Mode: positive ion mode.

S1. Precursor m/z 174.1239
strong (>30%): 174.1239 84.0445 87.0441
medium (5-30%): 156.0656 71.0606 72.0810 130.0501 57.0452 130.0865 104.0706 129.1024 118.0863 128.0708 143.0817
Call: Ion C7H16N3O2+, likely [M+H]+ of C7H15N3O2; structure open. RT 0.4 min.
Possible structures for C7H15N3O2 [M+H]+ (probability): CN=C(NC)NCCCC(=O)O (in silico) (0.21); none of these (0.79)
Fragment ions: 174.1239: precursor; 143.0817: C6H11N2O2+ (loss of CH5N); 130.0865: C6H12NO2+ (loss of CH4N2); 129.1024: C6H13N2O+ (loss of CH3NO); 128.0708: C6H10NO2+ (loss of CH6N2); 118.0863: C5H12NO2+ (loss of C2H4N2); 104.0706: C4H10NO2+ (loss of C3H6N2); 87.0441: C4H7O2+ (loss of C3H9N3); 84.0445: C4H6NO+ (loss of C3H10N2O); 72.0810: C4H10N+ (loss of C3H6N2O2); 71.0606: C3H7N2+ (loss of C4H9NO2); 57.0452: C2H5N2+ (loss of C5H11NO2)

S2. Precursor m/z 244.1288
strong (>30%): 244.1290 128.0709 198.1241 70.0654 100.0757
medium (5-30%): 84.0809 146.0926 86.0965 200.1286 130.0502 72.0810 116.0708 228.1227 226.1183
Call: Ion C10H18N3O4+, likely [M+H]+ of C10H17N3O4; structure open. RT 0.4 min.
Possible structures for C10H17N3O4 [M+H]+ (probability): glutaminylproline, NC(=O)CCC(N)C(=O)N1CCCC1C(=O)O (0.07); Prolyl-Gamma-glutamate, NC(CCC(=O)NC(=O)C1CCCN1)C(=O)O (0.03); none of these (0.90)
Fragment ions: 244.1290: precursor; 226.1183: C10H16N3O3+ (loss of H2O); 198.1241: C9H16N3O2+ (loss of CH2O2); 146.0926: C5H12N3O2+ (loss of C5H6O2); 130.0502: C5H8NO3+ (loss of C5H10N2O); 128.0709: C6H10NO2+ (loss of C4H8N2O2); 116.0708: C5H10NO2+ (loss of C5H8N2O2); 100.0757: C5H10NO+ (loss of C5H8N2O3); 86.0965: C5H12N+ (loss of C5H6N2O4); 84.0809: C5H10N+ (loss of C5H8N2O4); 72.0810: C4H10N+ (loss of C6H8N2O4); 70.0654: C4H8N+ (loss of C6H10N2O4)

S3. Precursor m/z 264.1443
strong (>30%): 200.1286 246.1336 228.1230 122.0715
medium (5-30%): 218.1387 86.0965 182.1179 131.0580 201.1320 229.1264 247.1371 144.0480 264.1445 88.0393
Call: Ion C11H22NO6+, likely [M+H]+ of C11H21NO6; structure open. Class: Carboxylic acids and derivatives. RT 0.4 min.
Possible structures for C11H21NO6 [M+H]+ (probability): CC(C)CC(NCC(=O)C(O)C(O)CO)C(=O)O (0.19); CC(C)CC(NCC1(O)OCC(O)C1O)C(=O)O (in silico) (0.06); none of these (0.75)
Fragment ions: 264.1445: precursor; 246.1336: C11H20NO5+ (loss of H2O); 228.1230: C11H18NO4+ (loss of 2 H2O); 218.1387: C10H20NO4+ (loss of CH2O2); 200.1286: C10H18NO3+ (loss of CH2O2 + H2O); 182.1179: C10H16NO2+ (loss of CH6O4); 88.0393: C3H6NO2+ (loss of C8H16O4); 86.0965: C5H12N+ (loss of C6H10O6)

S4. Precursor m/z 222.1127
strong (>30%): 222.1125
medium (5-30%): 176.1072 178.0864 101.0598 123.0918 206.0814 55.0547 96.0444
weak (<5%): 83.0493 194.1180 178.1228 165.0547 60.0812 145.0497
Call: The ion is C12H16NO3+. RT 0.4 min.
Fragment ions: 222.1125: precursor; 206.0814: C11H12NO3+ (loss of CH4); 194.1180: C11H16NO2+ (loss of CO); 178.1228: C11H16NO+ (loss of CO2); 178.0864: C10H12NO2+ (loss of C2H4O); 176.1072: C11H14NO+ (loss of CH2O2); 165.0547: C9H9O3+ (loss of C3H7N); 101.0598: C5H9O2+ (loss of C7H7NO); 96.0444: C5H6NO+ (loss of C7H10O2); 83.0493: C5H7O+ (loss of C7H9NO2); 60.0812: C3H10N+ (loss of C9H6O3); 55.0547: C4H7+ (loss of C8H9NO3)

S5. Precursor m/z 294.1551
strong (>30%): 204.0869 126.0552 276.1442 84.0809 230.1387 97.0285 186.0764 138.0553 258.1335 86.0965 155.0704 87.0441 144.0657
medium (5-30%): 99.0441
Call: Ion C12H24NO7+, likely [M+H]+ of C12H23NO7; structure open. RT 0.4 min.
Possible structures for C12H23NO7 [M+H]+ (probability): CC(C)CC(NC(C=O)C(O)C(O)C(O)CO)C(=O)O (0.11); none of these (0.89)
Fragment ions: 276.1442: C12H22NO6+ (loss of H2O); 258.1335: C12H20NO5+ (loss of 2 H2O); 230.1387: C11H20NO4+ (loss of CH2O2 + H2O); 204.0869: C8H14NO5+ (loss of C4H10O2); 155.0704: C8H11O3+ (loss of C4H13NO4); 144.0657: C6H10NO3+ (loss of C6H14O4); 138.0553: C7H8NO2+ (loss of C5H16O5); 126.0552: C6H8NO2+ (loss of C6H16O5); 99.0441: C5H7O2+ (loss of C7H17NO5); 97.0285: C5H5O2+ (loss of C7H19NO5); 87.0441: C4H7O2+; 86.0965: C5H12N+; 84.0809: C5H10N+

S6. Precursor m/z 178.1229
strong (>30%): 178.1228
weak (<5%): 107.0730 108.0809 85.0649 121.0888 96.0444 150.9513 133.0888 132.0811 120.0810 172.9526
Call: The ion is C11H16NO+. RT 0.5 min.
Fragment ions: 178.1228: precursor; 132.0811: C9H10N+ (loss of C2H6O); 121.0888: C8H11N+•; 120.0810: C8H10N+ (loss of C3H6O); 108.0809: C7H10N+ (loss of C4H6O); 107.0730: C7H9N+•; 96.0444: C5H6NO+ (loss of C6H10); 85.0649: C5H9O+ (loss of C6H7N)

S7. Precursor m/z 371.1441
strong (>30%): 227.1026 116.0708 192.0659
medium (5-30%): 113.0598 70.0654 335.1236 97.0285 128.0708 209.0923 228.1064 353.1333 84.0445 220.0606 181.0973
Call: The ion is C16H23N2O8+. RT 0.5 min.
Fragment ions: 335.1236: C16H19N2O6+ (loss of 2 H2O); 227.1026: C10H15N2O4+ (loss of C6H8O4); 220.0606: C11H10NO4+ (loss of C5H13NO4); 209.0923: C10H13N2O3+ (loss of C6H10O5); 192.0659: C10H10NO3+ (loss of C6H13NO5); 181.0973: C9H13N2O2+ (loss of C7H10O6); 128.0708: C6H10NO2+; 116.0708: C5H10NO2+; 113.0598: C6H9O2+; 97.0285: C5H5O2+; 84.0445: C4H6NO+; 70.0654: C4H8N+

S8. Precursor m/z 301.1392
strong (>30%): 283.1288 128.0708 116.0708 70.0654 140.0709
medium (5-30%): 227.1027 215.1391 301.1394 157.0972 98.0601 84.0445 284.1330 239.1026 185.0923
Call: Ion C13H21N2O6+, likely [M+H]+ of C13H20N2O6; structure open. RT 0.5 min.
Fragment ions: 301.1394: precursor; 283.1288: C13H19N2O5+ (loss of H2O); 239.1026: C11H15N2O4+ (loss of C2H6O2); 227.1027: C10H15N2O4+ (loss of C3H6O2); 215.1391: C10H19N2O3+ (loss of C3H2O3); 185.0923: C8H13N2O3+ (loss of C5H8O3); 157.0972: C7H13N2O2+ (loss of C6H8O4); 140.0709: C7H10NO2+ (loss of C6H11NO4); 128.0708: C6H10NO2+ (loss of C7H11NO4); 116.0708: C5H10NO2+ (loss of C8H11NO4); 98.0601: C5H8NO+; 84.0445: C4H6NO+; 70.0654: C4H8N+

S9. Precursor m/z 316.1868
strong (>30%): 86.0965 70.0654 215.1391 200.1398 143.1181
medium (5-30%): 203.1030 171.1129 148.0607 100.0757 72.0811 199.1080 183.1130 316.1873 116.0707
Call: Ion C14H26N3O5+, likely [M+H]+ of C14H25N3O5; structure open. RT 0.5 min.
Fragment ions: 316.1873: precursor; 215.1391: C10H19N2O3+ (loss of C4H7NO2); 203.1030: C8H15N2O4+ (loss of C6H11NO); 200.1398: C9H18N3O2+ (loss of C5H8O3); 199.1080: C9H15N2O3+ (loss of C5H11NO2); 183.1130: C9H15N2O2+ (loss of C5H11NO3); 171.1129: C8H15N2O2+ (loss of C6H11NO3); 148.0607: C5H10NO4+ (loss of C9H16N2O); 143.1181: C7H15N2O+ (loss of C7H11NO4); 116.0707: C5H10NO2+; 100.0757: C5H10NO+; 86.0965: C5H12N+; 72.0811: C4H10N+; 70.0654: C4H8N+

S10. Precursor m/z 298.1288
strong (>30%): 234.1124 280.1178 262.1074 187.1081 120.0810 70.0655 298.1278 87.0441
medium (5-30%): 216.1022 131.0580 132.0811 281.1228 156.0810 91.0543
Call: Ion C14H20NO6+, likely [M+H]+ of C14H19NO6; structure open. RT 0.6 min.
Possible structures for C14H19NO6 [M+H]+ (probability): O=C(O)C(Cc1ccccc1)NCC1(O)OCC(O)C1O (0.25); O=C(O)C(Cc1ccccc1)NCC(=O)C(O)C(O)CO (0.09); none of these (0.66)
Fragment ions: 298.1278: precursor; 280.1178: C14H18NO5+ (loss of H2O); 262.1074: C14H16NO4+ (loss of 2 H2O); 234.1124: C13H16NO3+ (loss of CH2O2 + H2O); 216.1022: C13H14NO2+ (loss of CH6O4); 156.0810: C11H10N+ (loss of C3H10O6); 132.0811: C9H10N+ (loss of C5H10O6); 120.0810: C8H10N+ (loss of C6H10O6); 91.0543: C7H7+; 87.0441: C4H7O2+; 70.0655: C4H8N+

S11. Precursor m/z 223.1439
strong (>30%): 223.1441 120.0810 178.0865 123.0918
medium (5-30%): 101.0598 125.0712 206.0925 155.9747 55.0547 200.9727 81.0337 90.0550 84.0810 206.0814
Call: The ion is C12H19N2O2+. RT 0.6 min.
Fragment ions: 223.1441: precursor; 178.0865: C10H12NO2+ (loss of C2H7N); 125.0712: C6H9N2O+ (loss of C6H10O); 123.0918: C7H11N2+ (loss of C5H8O2); 120.0810: C8H10N+ (loss of C4H9NO2); 101.0598: C5H9O2+ (loss of C7H10N2); 90.0550: C3H8NO2+ (loss of C9H11N); 84.0810: C5H10N+ (loss of C7H9NO2); 81.0337: C5H5O+ (loss of C7H14N2O); 55.0547: C4H7+ (loss of C8H12N2O2)

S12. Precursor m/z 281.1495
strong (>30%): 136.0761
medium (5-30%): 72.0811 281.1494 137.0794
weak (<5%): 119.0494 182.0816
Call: The ion is C14H21N2O4+. RT 0.6 min.
Fragment ions: 281.1494: precursor; 136.0761: C8H10NO+ (loss of C6H11NO3); 119.0494: C8H7O+ (loss of C6H14N2O3); 72.0811: C4H10N+

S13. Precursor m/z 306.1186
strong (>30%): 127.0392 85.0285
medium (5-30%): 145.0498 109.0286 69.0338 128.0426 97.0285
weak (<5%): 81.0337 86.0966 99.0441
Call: The ion is C12H20NO8+. RT 0.6 min.
Fragment ions: 145.0498: C6H9O4+ (loss of C6H11NO4); 127.0392: C6H7O3+ (loss of C6H13NO5); 109.0286: C6H5O2+ (loss of C6H15NO6); 97.0285: C5H5O2+; 85.0285: C4H5O2+; 81.0337: C5H5O+; 69.0338: C4H5O+

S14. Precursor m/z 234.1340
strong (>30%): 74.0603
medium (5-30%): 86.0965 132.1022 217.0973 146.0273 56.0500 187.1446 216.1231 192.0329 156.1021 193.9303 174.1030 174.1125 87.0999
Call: Ion C10H20NO5+, likely [M+H]+ of C10H19NO5; structure open. RT 0.7 min.
Fragment ions: 216.1231: C10H18NO4+ (loss of H2O); 174.1125: C8H16NO3+ (loss of C2H4O2); 156.1021: C8H14NO2+ (loss of C2H6O3); 132.1022: C6H14NO2+ (loss of C4H6O3); 86.0965: C5H12N+ (loss of C5H8O5); 74.0603: C3H8NO+ (loss of C7H12O4); 56.0500: C3H6N+ (loss of C7H14O5)

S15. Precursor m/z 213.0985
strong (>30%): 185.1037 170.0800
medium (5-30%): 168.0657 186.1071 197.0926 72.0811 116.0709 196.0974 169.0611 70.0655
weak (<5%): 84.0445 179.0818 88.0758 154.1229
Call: Ion C8H13N4O3+, likely [M+H]+ of C8H12N4O3; structure open. RT 0.7 min.
Possible structures for C8H12N4O3 [M+H]+ (probability): CN(C=O)c1c(N)n(C)c(=O)n(C)c1=O (0.48); none of these (0.52)
Fragment ions: 185.1037: C7H13N4O2+ (loss of CO); 170.0800: C6H10N4O2+•; 169.0611: C7H9N2O3+ (loss of CH4N2); 116.0709: C5H10NO2+ (loss of C3H3N3O); 88.0758: C4H10NO+ (loss of C4H3N3O2); 84.0445: C4H6NO+ (loss of C4H7N3O2); 72.0811: C4H10N+ (loss of C4H3N3O3); 70.0655: C4H8N+ (loss of C4H5N3O3)

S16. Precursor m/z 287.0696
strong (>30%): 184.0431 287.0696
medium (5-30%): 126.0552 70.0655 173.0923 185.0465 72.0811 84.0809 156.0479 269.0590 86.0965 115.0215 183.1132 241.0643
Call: The ion is C11H15N2O5S+. RT 0.7 min.
Fragment ions: 287.0696: precursor; 269.0590: C11H13N2O4S+ (loss of H2O); 241.0643: C10H13N2O3S+ (loss of CH2O2); 184.0431: C8H10NO2S+ (loss of C3H5NO3); 183.1132: C9H15N2O2+ (loss of C2O3S); 173.0923: C7H13N2O3+ (loss of C4H2O2S); 156.0479: C7H10NOS+ (loss of C4H5NO4); 126.0552: C6H8NO2+ (loss of C5H7NO3S); 115.0215: C5H7OS+ (loss of C6H8N2O4); 86.0965: C5H12N+; 84.0809: C5H10N+; 72.0811: C4H10N+; 70.0655: C4H8N+

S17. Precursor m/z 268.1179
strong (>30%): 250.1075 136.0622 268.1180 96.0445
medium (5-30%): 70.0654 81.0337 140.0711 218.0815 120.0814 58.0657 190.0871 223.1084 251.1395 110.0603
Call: Ion C13H18NO5+, likely [M+H]+ of C13H17NO5; structure open. RT 0.7 min.
Possible structures for C13H17NO5 [M+H]+ (probability): COCCCN1CC23C=CC(O2)C(C(=O)O)C3C1=O (0.45); none of these (0.55)
Fragment ions: 268.1180: precursor; 250.1075: C13H16NO4+ (loss of H2O); 218.0815: C12H12NO3+ (loss of CH6O2); 190.0871: C11H12NO2+ (loss of C2H6O3); 140.0711: C7H10NO2+ (loss of C6H8O3); 120.0814: C8H10N+ (loss of C5H8O5); 110.0603: C6H8NO+ (loss of C7H10O4); 96.0445: C5H6NO+ (loss of C8H12O4); 81.0337: C5H5O+ (loss of C8H13NO4); 70.0654: C4H8N+ (loss of C9H10O5); 58.0657: C3H8N+

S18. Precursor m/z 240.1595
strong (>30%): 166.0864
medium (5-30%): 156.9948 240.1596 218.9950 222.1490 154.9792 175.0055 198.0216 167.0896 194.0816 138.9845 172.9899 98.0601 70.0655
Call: Ion C13H22NO3+, likely [M+H]+ of C13H21NO3; structure open. RT 0.8 min.
Possible structures for C13H21NO3 [M+H]+ (probability): Salbutamol, CC(C)(C)NCC(O)c1ccc(O)c(CO)c1 (0.17); CN(CC(O)c1ccc(O)c(O)c1)C(C)(C)C (0.04); CN(CC(O)c1cc(O)cc(O)c1)C(C)(C)C (0.03); none of these (0.76)
Fragment ions: 240.1596: precursor; 222.1490: C13H20NO2+ (loss of H2O); 166.0864: C9H12NO2+ (loss of C4H10O); 98.0601: C5H8NO+ (loss of C8H14O2); 70.0655: C4H8N+ (loss of C9H14O3)

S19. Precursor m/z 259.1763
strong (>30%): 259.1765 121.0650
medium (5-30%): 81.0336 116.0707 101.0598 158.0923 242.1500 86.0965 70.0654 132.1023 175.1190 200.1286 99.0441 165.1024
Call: Tentative composition C11H23N4O3+. RT 0.9 min.
Fragment ions: 259.1765: precursor; 242.1500: C11H20N3O3+ (loss of NH3); 200.1286: C10H18NO3+ (loss of CH5N3); 175.1190: C6H15N4O2+ (loss of C5H8O); 165.1024: C9H13N2O+ (loss of C2H10N2O2); 158.0923: C6H12N3O2+ (loss of C5H11NO); 132.1023: C6H14NO2+ (loss of C5H9N3O); 121.0650: C8H9O+ (loss of C3H14N4O2); 116.0707: C5H10NO2+ (loss of C6H13N3O); 101.0598: C5H9O2+ (loss of C6H14N4O); 99.0441: C5H7O2+ (loss of C6H16N4O); 86.0965: C5H12N+ (loss of C6H11N3O3); 81.0336: C5H5O+ (loss of C6H18N4O2); 70.0654: C4H8N+ (loss of C7H15N3O3)

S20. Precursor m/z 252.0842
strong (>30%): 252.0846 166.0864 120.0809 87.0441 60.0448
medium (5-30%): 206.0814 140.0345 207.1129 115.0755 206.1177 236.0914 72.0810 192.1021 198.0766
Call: The ion is C10H15NNaO5+. This ion alone may not settle the call. RT 0.9 min.
Fragment ions: 252.0846: precursor; 198.0766: C9H12NO4+ (loss of CH3NaO); 166.0864: C9H12NO2+ (loss of CH3NaO3); 140.0345: C6H6NO3+ (loss of C4H9NaO2); 120.0809: C8H10N+ (loss of C2H5NaO5); 115.0755: C6H11O2+ (loss of C4H4NNaO3); 87.0441: C4H7O2+ (loss of C6H8NNaO3); 72.0810: C4H10N+ (loss of C6H5NaO5); 60.0448: C2H6NO+ (loss of C8H9NaO4)

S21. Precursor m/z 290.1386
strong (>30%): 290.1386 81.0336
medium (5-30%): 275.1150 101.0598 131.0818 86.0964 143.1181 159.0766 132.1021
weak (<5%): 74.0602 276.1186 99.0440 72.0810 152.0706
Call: Tentative composition C16H20NO4+. RT 0.9 min.
Fragment ions: 290.1386: precursor; 275.1150: C15H17NO4+•; 152.0706: C8H10NO2+ (loss of C8H10O2); 132.1021: C6H14NO2+ (loss of C10H6O2); 101.0598: C5H9O2+ (loss of C11H11NO2); 99.0440: C5H7O2+ (loss of C11H13NO2); 86.0964: C5H12N+; 81.0336: C5H5O+; 74.0602: C3H8NO+; 72.0810: C4H10N+

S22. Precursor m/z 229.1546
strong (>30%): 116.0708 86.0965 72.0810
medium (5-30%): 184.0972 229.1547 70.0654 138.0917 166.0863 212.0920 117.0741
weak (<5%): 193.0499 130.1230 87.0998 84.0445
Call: Ion C11H21N2O3+, likely [M+H]+ of C11H20N2O3; structure open. RT 0.9 min.
Possible structures for C11H20N2O3 [M+H]+ (probability): H-Ile-Pro-OH, CCC(C)C(N)C(=O)N1CCCC1C(=O)O (0.09); Leucylproline, CC(C)CC(N)C(=O)N1CCCC1C(=O)O (0.07); 1-[(2S)-2-aminohexanoyl]pyrrolidine-2-carboxylic acid, CCCCC(N)C(=O)N1CCCC1C(=O)O (0.04); none of these (0.80)
Fragment ions: 229.1547: precursor; 184.0972: C9H14NO3+ (loss of C2H7N); 166.0863: C9H12NO2+ (loss of C2H9NO); 138.0917: C8H12NO+ (loss of C3H9NO2); 116.0708: C5H10NO2+ (loss of C6H11NO); 86.0965: C5H12N+ (loss of C6H9NO3); 72.0810: C4H10N+ (loss of C7H11NO3); 70.0654: C4H8N+ (loss of C7H13NO3)

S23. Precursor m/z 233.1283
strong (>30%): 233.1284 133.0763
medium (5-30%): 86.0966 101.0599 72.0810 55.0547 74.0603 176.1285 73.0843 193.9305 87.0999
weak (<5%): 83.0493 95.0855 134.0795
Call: The ion is C13H17N2O2+. RT 0.9 min.
Fragment ions: 233.1284: precursor; 133.0763: C8H9N2+ (loss of C5H8O2); 101.0599: C5H9O2+ (loss of C8H8N2); 95.0855: C7H11+ (loss of C6H6N2O2); 86.0966: C5H12N+ (loss of C8H5NO2); 83.0493: C5H7O+ (loss of C8H10N2O); 74.0603: C3H8NO+ (loss of C10H9NO); 72.0810: C4H10N+ (loss of C9H7NO2); 55.0547: C4H7+ (loss of C9H10N2O2)

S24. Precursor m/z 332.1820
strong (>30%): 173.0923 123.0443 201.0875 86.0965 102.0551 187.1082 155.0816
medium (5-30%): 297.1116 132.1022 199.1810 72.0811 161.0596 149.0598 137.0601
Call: Ion C14H26N3O6+, likely [M+H]+ of C14H25N3O6; structure open. RT 1.0 min.
Fragment ions: 201.0875: C8H13N2O4+ (loss of C6H13NO2); 199.1810: C11H23N2O+ (loss of C3H3NO5); 187.1082: C8H15N2O3+ (loss of C6H11NO3); 173.0923: C7H13N2O3+ (loss of C7H13NO3); 161.0596: C10H9O2+ (loss of C4H17N3O4); 155.0816: C7H11N2O2+ (loss of C7H15NO4); 149.0598: C9H9O2+ (loss of C5H17N3O4); 137.0601: C8H9O2+ (loss of C6H17N3O4); 132.1022: C6H14NO2+; 123.0443: C7H7O2+; 102.0551: C4H8NO2+; 86.0965: C5H12N+; 72.0811: C4H10N+

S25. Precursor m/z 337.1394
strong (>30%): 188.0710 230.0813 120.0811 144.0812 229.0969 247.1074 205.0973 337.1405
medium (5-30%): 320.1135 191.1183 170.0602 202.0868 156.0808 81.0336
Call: Ion C16H21N2O6+, likely [M+H]+ of C16H20N2O6; structure open. RT 1.0 min.
Possible structures for C16H20N2O6 [M+H]+ (probability): NC(Cc1cn(C2OC(CO)C(O)C2O)c2ccccc12)C(=O)O (in silico) (0.13); NC(Cc1cn(C2OCC(O)C(O)C2O)c2ccccc12)C(=O)O (0.06); NC(Cc1c(C2OCC(O)C(O)C2O)[nH]c2ccccc12)C(=O)O (0.05); none of these (0.76)
Fragment ions: 337.1405: precursor; 320.1135: C16H18NO6+ (loss of NH3); 247.1074: C13H15N2O3+ (loss of C3H6O3); 230.0813: C13H12NO3+ (loss of C3H9NO3); 229.0969: C13H13N2O2+ (loss of C3H8O4); 205.0973: C11H13N2O2+ (loss of C5H8O4); 202.0868: C12H12NO2+ (loss of C4H9NO4); 191.1183: C11H15N2O+ (loss of C5H6O5); 188.0710: C11H10NO2+ (loss of C5H11NO4); 170.0602: C11H8NO+ (loss of C5H13NO5); 156.0808: C11H10N+ (loss of C5H11NO6); 144.0812: C10H10N+ (loss of C6H11NO6); 120.0811: C8H10N+; 81.0336: C5H5O+

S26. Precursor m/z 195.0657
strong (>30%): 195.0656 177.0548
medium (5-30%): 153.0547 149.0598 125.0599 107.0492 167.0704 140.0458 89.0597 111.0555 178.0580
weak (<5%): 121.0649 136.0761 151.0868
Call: The ion is best explained as C10H11O4+. RT 1.0 min.
Fragment ions: 195.0656: precursor; 177.0548: C10H9O3+ (loss of H2O); 167.0704: C9H11O3+ (loss of CO); 153.0547: C8H9O3+ (loss of C2H2O); 149.0598: C9H9O2+ (loss of CH2O2); 125.0599: C7H9O2+ (loss of C3H2O2); 121.0649: C8H9O+ (loss of C2H2O3); 107.0492: C7H7O+ (loss of C3H4O3)

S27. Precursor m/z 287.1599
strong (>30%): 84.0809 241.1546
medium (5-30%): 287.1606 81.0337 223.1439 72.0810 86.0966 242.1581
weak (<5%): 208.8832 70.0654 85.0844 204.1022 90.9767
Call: The ion is C13H23N2O5+. RT 1.1 min.
Fragment ions: 287.1606: precursor; 241.1546: C12H21N2O3+ (loss of CH2O2); 223.1439: C12H19N2O2+ (loss of CH2O2 + H2O); 86.0966: C5H12N+; 84.0809: C5H10N+; 81.0337: C5H5O+; 72.0810: C4H10N+; 70.0654: C4H8N+

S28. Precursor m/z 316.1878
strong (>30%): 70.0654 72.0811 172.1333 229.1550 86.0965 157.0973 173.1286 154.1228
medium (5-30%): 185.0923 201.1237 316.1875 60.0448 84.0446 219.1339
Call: Ion C14H26N3O5+, likely [M+H]+ of C14H25N3O5; structure open. RT 1.3 min.
Fragment ions: 316.1875: precursor; 229.1550: C11H21N2O3+ (loss of C3H5NO2); 219.1339: C9H19N2O4+ (loss of C5H7NO); 201.1237: C9H17N2O3+ (loss of C5H9NO2); 185.0923: C8H13N2O3+ (loss of C6H13NO2); 173.1286: C8H17N2O2+ (loss of C6H9NO3); 172.1333: C9H18NO2+ (loss of C5H8N2O3); 157.0973: C7H13N2O2+ (loss of C7H13NO3); 154.1228: C9H16NO+ (loss of C5H10N2O4); 86.0965: C5H12N+; 84.0446: C4H6NO+; 72.0811: C4H10N+; 70.0654: C4H8N+; 60.0448: C2H6NO+

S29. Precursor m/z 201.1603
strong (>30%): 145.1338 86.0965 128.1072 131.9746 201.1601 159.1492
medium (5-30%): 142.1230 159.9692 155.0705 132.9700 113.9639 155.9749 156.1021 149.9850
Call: Ion C10H21N2O2+, likely [M+H]+ of C10H20N2O2; structure open. Class: Carboxylic acids and derivatives. RT 1.3 min.
Possible structures for C10H20N2O2 [M+H]+ (probability): CCC(=O)NCCCCCNC(C)=O (in silico) (0.15); none of these (0.85)
Fragment ions: 201.1601: precursor; 159.1492: C8H19N2O+ (loss of C2H2O); 156.1021: C8H14NO2+ (loss of C2H7N); 145.1338: C7H17N2O+ (loss of C3H4O); 142.1230: C8H16NO+ (loss of C2H5NO); 128.1072: C7H14NO+ (loss of C3H7NO); 86.0965: C5H12N+ (loss of C5H9NO2)

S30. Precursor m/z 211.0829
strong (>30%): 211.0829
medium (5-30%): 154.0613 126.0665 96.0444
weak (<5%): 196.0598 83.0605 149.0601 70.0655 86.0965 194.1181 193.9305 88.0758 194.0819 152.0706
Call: Ion C8H11N4O3+, likely [M+H]+ of C8H10N4O3; structure open. RT 1.4 min.
Possible structures for C8H10N4O3 [M+H]+ (probability): 1,3,7-trimethyluric acid, Cn1c(=O)c2c(nc(O)n2C)n(C)c1=O (0.14); 1,7,9-trimethyl-3H-purine-2,6,8-trione, Cn1c(=O)[nH]c2c(c1=O)n(C)c(=O)n2C (0.08); 1,3,9-trimethyluric acid, Cn1c(=O)c2[nH]c(=O)n(C)c2n(C)c1=O (0.05); none of these (0.73)
Fragment ions: 211.0829: precursor; 196.0598: C7H8N4O3+•; 154.0613: C6H8N3O2+ (loss of C2H3NO); 126.0665: C5H8N3O+ (loss of C3H3NO2); 96.0444: C5H6NO+ (loss of C3H5N3O2); 83.0605: C4H7N2+ (loss of C4H4N2O3); 70.0655: C4H8N+ (loss of C4H3N3O3)

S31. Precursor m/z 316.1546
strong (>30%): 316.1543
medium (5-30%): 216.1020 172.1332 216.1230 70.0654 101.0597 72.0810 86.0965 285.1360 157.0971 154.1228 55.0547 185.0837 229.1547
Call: The ion is C18H22NO4+. RT 1.4 min.
Fragment ions: 316.1543: precursor; 285.1360: C17H19NO3+•; 216.1230: C10H18NO4+ (loss of C8H4); 216.1020: C13H14NO2+ (loss of C5H8O2); 185.0837: C12H11NO+•; 154.1228: C9H16NO+ (loss of C9H6O3); 101.0597: C5H9O2+; 86.0965: C5H12N+; 72.0810: C4H10N+; 70.0654: C4H8N+; 55.0547: C4H7+

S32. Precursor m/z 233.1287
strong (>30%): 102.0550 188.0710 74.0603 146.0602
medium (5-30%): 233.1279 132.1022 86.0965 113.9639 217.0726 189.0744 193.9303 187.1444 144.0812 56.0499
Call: The ion is C13H17N2O2+. Class: Indoles and derivatives. May be an in-source fragment. RT 1.5 min.
Fragment ions: 233.1279: precursor; 188.0710: C11H10NO2+ (loss of C2H7N); 146.0602: C9H8NO+ (loss of C4H9NO); 144.0812: C10H10N+ (loss of C3H7NO2); 102.0550: C4H8NO2+ (loss of C9H9N); 86.0965: C5H12N+ (loss of C8H5NO2); 74.0603: C3H8NO+ (loss of C10H9NO); 56.0499: C3H6N+ (loss of C10H11NO2)

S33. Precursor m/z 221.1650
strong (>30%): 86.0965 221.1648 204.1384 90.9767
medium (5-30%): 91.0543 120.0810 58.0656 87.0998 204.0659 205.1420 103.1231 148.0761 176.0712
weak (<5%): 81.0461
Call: Ion C13H21N2O+, likely [M+H]+ of C13H20N2O; structure open. RT 1.6 min.
Possible structures for C13H20N2O [M+H]+ (probability): N-(5-aminopentyl)-2-phenylacetamide, NCCCCCNC(=O)Cc1ccccc1 (in silico) (0.23); none of these (0.77)
Fragment ions: 221.1648: precursor; 204.1384: C13H18NO+ (loss of NH3); 148.0761: C9H10NO+ (loss of C4H11N); 120.0810: C8H10N+ (loss of C5H11NO); 103.1231: C5H15N2+ (loss of C8H6O); 91.0543: C7H7+ (loss of C6H14N2O); 86.0965: C5H12N+ (loss of C8H9NO); 58.0656: C3H8N+ (loss of C10H13NO)

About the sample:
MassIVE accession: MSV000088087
